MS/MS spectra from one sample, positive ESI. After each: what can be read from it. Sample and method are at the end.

{"Title": "F1", "Z": "1+", "ParentMz": 358.2962, "m_z": [295.2267, 277.2161, 177.1641, 135.1169, 125.0964, 123.0804, 121.1013, 109.1013, 107.0855, 99.0443, 95.0857, 93.0700, 81.0702, 74.0968], "I": [24, 34, 100, 19, 24, 17, 33, 22, 28, 20, 37, 22, 30, 47], "label": ["C18H31O3+", "C18H29O2+", "C13H21+", "C10H15+", "C8H13O+", "C8H11O+", "C9H13+", "C8H13+", "C8H11+", "C5H7O2+", "C7H11+", "C7H9+", "C6H9+", ""]}
Result: The ion is C20H40NO4+. Confidence 0.95. Retention time: 3.4 min.

{"Title": "F2", "Z": "1+", "ParentMz": 277.2159, "m_z": [277.2161, 177.1639, 149.1327, 135.1169, 133.1013, 121.1013, 119.0857, 107.0857, 95.0857, 93.0700, 81.0701, 79.0545, 69.0703, 67.0547], "I": [100, 26, 41, 49, 23, 58, 22, 47, 44, 52, 47, 23, 24, 24], "label": ["C18H29O2+ (precursor)", "C13H21+", "C11H17+", "C10H15+", "C10H13+", "C9H13+", "C9H11+", "C8H11+", "C7H11+", "C7H9+", "C6H9+", "C6H7+", "C5H9+", "C5H7+"]}
Result: The ion is C18H29O2+. Confidence 1.00. Retention time: 3.4 min.

{"Title": "F3", "Z": "1+", "ParentMz": 315.2526, "m_z": [279.2319, 209.1538, 173.1326, 149.0599, 123.1169, 121.1013, 109.1013, 107.0856, 95.0856, 93.0700, 83.0857, 81.0701, 69.0703, 67.0546], "I": [33, 20, 30, 73, 29, 16, 55, 16, 100, 17, 14, 89, 16, 51], "label": ["C18H31O2+", "", "C13H17+", "", "C9H15+", "C9H13+", "C8H13+", "C8H11+", "C7H11+", "C7H9+", "C6H11+", "C6H9+", "C5H9+", "C5H7+"]}
Result: Ion C18H35O4+, likely [M+H]+ of C18H34O4; structure open. Likely class: Fatty Acyls. Confidence 0.75. Retention time: 3.4 min.

{"Title": "F4", "Z": "1+", "ParentMz": 311.2209, "m_z": [293.2107, 275.2003, 147.0441, 125.0962, 121.1013, 109.1013, 107.0857, 107.0492, 95.0857, 93.0700, 83.0857, 81.0701, 67.0546, 57.0704], "I": [100, 85, 50, 59, 60, 71, 49, 54, 55, 53, 39, 55, 40, 44], "label": ["C18H29O3+", "C18H27O2+", "C9H7O2+", "C8H13O+", "C9H13+", "C8H13+", "C8H11+", "C7H7O+", "C7H11+", "C7H9+", "C6H11+", "C6H9+", "C5H7+", "C4H9+"]}
Result: The ion is C18H31O4+. Confidence 1.00. Retention time: 3.4 min.

{"Title": "F5", "Z": "1+", "ParentMz": 297.2419, "m_z": [279.2315, 263.2005, 167.1068, 149.0962, 135.1168, 123.1169, 121.1013, 109.1013, 107.0856, 95.0856, 93.0700, 81.0701, 69.0703, 67.0546], "I": [19, 11, 13, 19, 12, 12, 17, 21, 22, 100, 12, 46, 10, 28], "label": ["C18H31O2+", "C17H27O2+", "C10H15O2+", "C10H13O+", "C10H15+", "C9H15+", "C9H13+", "C8H13+", "C8H11+", "C7H11+", "C7H9+", "C6H9+", "C5H9+", "C5H7+"]}
Result: The ion is C18H33O3+. Confidence 1.00. Retention time: 3.4 min.

{"Title": "F6", "Z": "1+", "ParentMz": 293.2104, "m_z": [293.2107, 275.2004, 223.1332, 163.1119, 149.0963, 107.0856, 107.0492, 95.0856, 95.0492, 93.0700, 81.0701, 79.0545, 67.0546, 55.0548], "I": [85, 96, 46, 43, 66, 38, 29, 26, 100, 30, 32, 30, 30, 30], "label": ["C18H29O3+ (precursor)", "C18H27O2+", "C13H19O3+", "C11H15O+", "C10H13O+", "C8H11+", "C7H7O+", "C7H11+", "C6H7O+", "C7H9+", "C6H9+", "C6H7+", "C5H7+", "C4H7+"]}
Result: The ion is C18H29O3+. Confidence 1.00. May be an in-source fragment of F4. Retention time: 3.4 min.

{"Title": "F7", "Z": "1+", "ParentMz": 283.2629, "m_z": [135.1169, 123.1169, 121.1013, 109.1013, 107.0857, 99.0805, 96.0890, 95.0857, 93.0700, 89.0599, 83.0858, 81.0701, 69.0703, 67.0547], "I": [18, 16, 26, 41, 13, 16, 14, 100, 16, 12, 13, 65, 16, 38], "label": ["C10H15+", "C9H15+", "C9H13+", "C8H13+", "C8H11+", "C6H11O+", "", "C7H11+", "C7H9+", "", "C6H11+", "C6H9+", "C5H9+", "C5H7+"]}
Result: Ion C18H35O2+, likely [M+H]+ of C18H34O2; structure open. Confidence 0.80. Retention time: 3.5 min.

{"Title": "F8", "Z": "1+", "ParentMz": 346.2595, "m_z": [311.2212, 294.2143, 293.2108, 275.2004, 266.2195, 265.2162, 247.2058, 139.1119, 125.0962, 109.1013, 95.0857, 93.0700, 81.0701, 67.0547], "I": [49, 24, 100, 25, 17, 84, 22, 15, 22, 25, 27, 15, 25, 19], "label": ["C18H31O4+", "", "C18H29O3+", "C18H27O2+", "", "C17H29O2+", "C17H27O+", "C9H15O+", "C8H13O+", "C8H13+", "C7H11+", "C7H9+", "C6H9+", "C5H7+"]}
Result: Ion C18H36NO5+, likely [M+NH4]+ of C18H32O5; structure open. Confidence 0.99. Retention time: 3.5 min.

{"Title": "F9", "Z": "1+", "ParentMz": 281.2471, "m_z": [263.2373, 149.1326, 135.1168, 121.1012, 109.1013, 107.0856, 97.1013, 95.0856, 93.0700, 85.0650, 81.0701, 79.0545, 69.0703, 67.0546], "I": [36, 28, 53, 54, 70, 41, 24, 100, 48, 24, 71, 23, 49, 70], "label": ["C18H31O+", "C11H17+", "C10H15+", "C9H13+", "C8H13+", "C8H11+", "C7H13+", "C7H11+", "C7H9+", "C5H9O+", "C6H9+", "C6H7+", "C5H9+", "C5H7+"]}
Result: The ion is C18H33O2+. Confidence 1.00. Retention time: 3.5 min.

{"Title": "F10", "Z": "1+", "ParentMz": 178.1224, "m_z": [178.1227, 161.1326, 121.1012, 120.0525, 119.0856, 119.0492, 107.0856, 95.0856, 93.0700, 91.0543, 81.0701, 73.0287, 67.0547, 58.0656], "I": [100, 5, 5, 3, 3, 45, 3, 8, 4, 12, 6, 3, 3, 19], "label": ["C11H16NO+ (precursor)", "", "C9H13+", "", "C9H11+", "C8H7O+", "C8H11+", "C7H11+", "C7H9+", "C7H7+", "C6H9+", "", "C5H7+", "C3H8N+"]}
Result: The ion is C11H16NO+. Confidence 1.00. Retention time: 3.5 min.
Chance of each structure for C11H16NO [M]+: (3-formylphenyl)methyl-trimethylazanium, C[N+](C)(C)Cc1cccc(C=O)c1, p=0.34 | (2-formylphenyl)methyl-trimethylazanium, C[N+](C)(C)Cc1ccccc1C=O, p=0.27 | trimethyl(phenacyl)azanium, C[N+](C)(C)CC(=O)c1ccccc1, p=0.16 | (4-formylphenyl)methyl-trimethylazanium, C[N+](C)(C)Cc1ccc(C=O)cc1, p=0.04 | something else, p=0.19

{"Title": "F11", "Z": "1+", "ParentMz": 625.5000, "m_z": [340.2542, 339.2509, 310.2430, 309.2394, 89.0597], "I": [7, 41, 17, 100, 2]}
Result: Unknown. Retention time: 3.6 min.

{"Title": "F12", "Z": "1+", "ParentMz": 330.2637, "m_z": [295.2261, 277.2159, 189.1122, 171.1019, 125.0961, 109.1013, 107.0856, 97.1012, 95.0856, 93.0699, 83.0857, 81.0701, 71.0859, 67.0546], "I": [20, 78, 100, 21, 75, 21, 29, 55, 26, 23, 31, 29, 20, 27], "label": ["C18H31O3+", "C18H29O2+", "C9H17O4+", "C9H15O3+", "C8H13O+", "C8H13+", "C8H11+", "C7H13+", "C7H11+", "C7H9+", "C6H11+", "C6H9+", "C5H11+", "C5H7+"]}
Result: Ion C18H36NO4+, likely [M+NH4]+ of C18H32O4; structure open. Likely class: Fatty Acyls. Confidence 0.98. Retention time: 3.6 min.

{"Title": "F13", "Z": "1+", "ParentMz": 492.2200, "m_z": [194.0893, 193.0860, 163.0754, 150.0632, 149.0598, 149.0239, 117.0910, 105.0336, 59.0496], "I": [2, 20, 3, 9, 100, 3, 15, 13, 35], "label": ["", "C11H13O3+", "", "", "C9H9O2+", "", "C6H13O2+", "C7H5O+", "C3H7O+"]}
Result: Ion C25H34NO9+, likely [M+NH4]+ of C25H30O9; structure open. Likely class: Benzene and substituted derivatives. Confidence 0.97. Retention time: 3.6 min.

{"Title": "F14", "Z": "1+", "ParentMz": 326.2696, "m_z": [326.2744, 291.1953, 133.0859, 125.0960, 109.1012, 107.0856, 97.1012, 95.0855, 93.0699, 89.0598, 83.0856, 81.0701, 69.0702, 67.0545], "I": [100, 17, 15, 13, 12, 13, 11, 20, 14, 34, 13, 17, 10, 12], "label": ["", "", "", "C8H13O+", "C8H13+", "C8H11+", "C7H13+", "C7H11+", "C7H9+", "", "C6H11+", "C6H9+", "C5H9+", "C5H7+"]}
Result: The ion is C19H36NO3+. Confidence 0.99. Retention time: 3.6 min.

{"Title": "F15", "Z": "1+", "ParentMz": 321.2417, "m_z": [321.2416, 303.2311, 261.2210, 237.1487, 165.1275, 109.0649, 107.0856, 105.0699, 99.0805, 95.0856, 93.0700, 81.0701, 71.0859, 67.0546], "I": [100, 36, 30, 12, 54, 13, 14, 11, 13, 17, 15, 20, 22, 12], "label": ["C20H33O3+ (precursor)", "C20H31O2+", "C18H29O+", "C14H21O3+", "C11H17O+", "C7H9O+", "C8H11+", "C8H9+", "C6H11O+", "C7H11+", "C7H9+", "C6H9+", "C5H11+", "C5H7+"]}
Result: The ion is C20H33O3+. Confidence 1.00. Retention time: 3.7 min.

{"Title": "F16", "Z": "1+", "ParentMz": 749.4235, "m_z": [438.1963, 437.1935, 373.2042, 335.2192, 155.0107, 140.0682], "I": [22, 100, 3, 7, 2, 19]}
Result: Unassigned. Retention time: 3.7 min.

{"Title": "F17", "Z": "1+", "ParentMz": 295.2262, "m_z": [295.2260, 277.2159, 125.0961, 121.1012, 109.1012, 107.0856, 99.0805, 97.1012, 95.0856, 93.0700, 83.0857, 81.0701, 71.0859, 67.0546], "I": [44, 100, 43, 33, 38, 42, 36, 43, 57, 57, 36, 67, 41, 69], "label": ["C18H31O3+ (precursor)", "C18H29O2+", "C8H13O+", "C9H13+", "C8H13+", "C8H11+", "C6H11O+", "C7H13+", "C7H11+", "C7H9+", "C6H11+", "C6H9+", "C5H11+", "C5H7+"]}
Result: The ion is C18H31O3+. Confidence 1.00. Retention time: 3.8 min.

{"Title": "F18", "Z": "1+", "ParentMz": 277.2159, "m_z": [277.2157, 149.1326, 135.1168, 133.1012, 121.1012, 119.0856, 107.0856, 105.0335, 95.0856, 93.0700, 81.0701, 79.0545, 69.0702, 67.0546], "I": [100, 21, 30, 20, 28, 21, 31, 20, 31, 50, 36, 24, 23, 24], "label": ["C18H29O2+ (precursor)", "C11H17+", "C10H15+", "C10H13+", "C9H13+", "C9H11+", "C8H11+", "C7H5O+", "C7H11+", "C7H9+", "C6H9+", "C6H7+", "C5H9+", "C5H7+"]}
Result: The ion is C18H29O2+. Confidence 1.00. Retention time: 3.8 min.

{"Title": "F19", "Z": "1+", "ParentMz": 299.2588, "m_z": [169.1223, 141.1273, 133.1011, 123.1168, 111.1168, 109.1012, 97.1012, 95.0855, 83.0857, 81.0700, 71.0858, 69.0702, 67.0546, 57.0704], "I": [48, 72, 36, 38, 39, 60, 83, 97, 87, 100, 82, 84, 42, 80], "label": ["C10H17O2+", "C9H17O+", "C10H13+", "C9H15+", "C8H15+", "C8H13+", "C7H13+", "C7H11+", "C6H11+", "C6H9+", "C5H11+", "C5H9+", "C5H7+", "C4H9+"]}
Result: The ion is C18H35O3+. Confidence 1.00. Retention time: 3.9 min.

{"Title": "F20", "Z": "1+", "ParentMz": 438.3000, "m_z": [421.2715, 267.2674, 180.9897, 155.0105, 109.1012, 98.9842, 97.1013, 95.0856, 85.1013, 83.0857, 81.0701, 71.0859, 69.0702, 57.0704], "I": [7, 7, 31, 100, 14, 12, 11, 20, 7, 9, 16, 16, 8, 14], "label": ["C21H42O6P+", "C18H35O+", "C4H6O6P+", "C3H8O5P+", "C8H13+", "H4O4P+", "C7H13+", "C7H11+", "C6H13+", "C6H11+", "C6H9+", "C5H11+", "C5H9+", "C4H9+"]}
Result: The ion is C21H45NO6P+. Confidence 0.99. Retention time: 3.9 min.
Chance of each structure for C21H41O6P [M+NH4]+: CPA(18:0/0:0), CCCCCCCCCCCCCCCCCC(=O)OCC1COP(=O)(O)O1, p=0.45 | CCCCCCCC=CCCCCCCCCC1OCC(COP(=O)(O)O)O1, p=0.03 | something else, p=0.52

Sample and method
Organism or sample type: Homo sapiens
Mass spectrometer: Q Exactive
Study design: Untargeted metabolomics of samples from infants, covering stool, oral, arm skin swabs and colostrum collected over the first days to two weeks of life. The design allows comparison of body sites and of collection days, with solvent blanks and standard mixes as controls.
Run details: material: feces; extract: ethanol-water (9:1); method: C18 reverse phase, positive ESI, Q Exactive; time: day 6
Tags: SEED, untargeted metabolomics, fecal
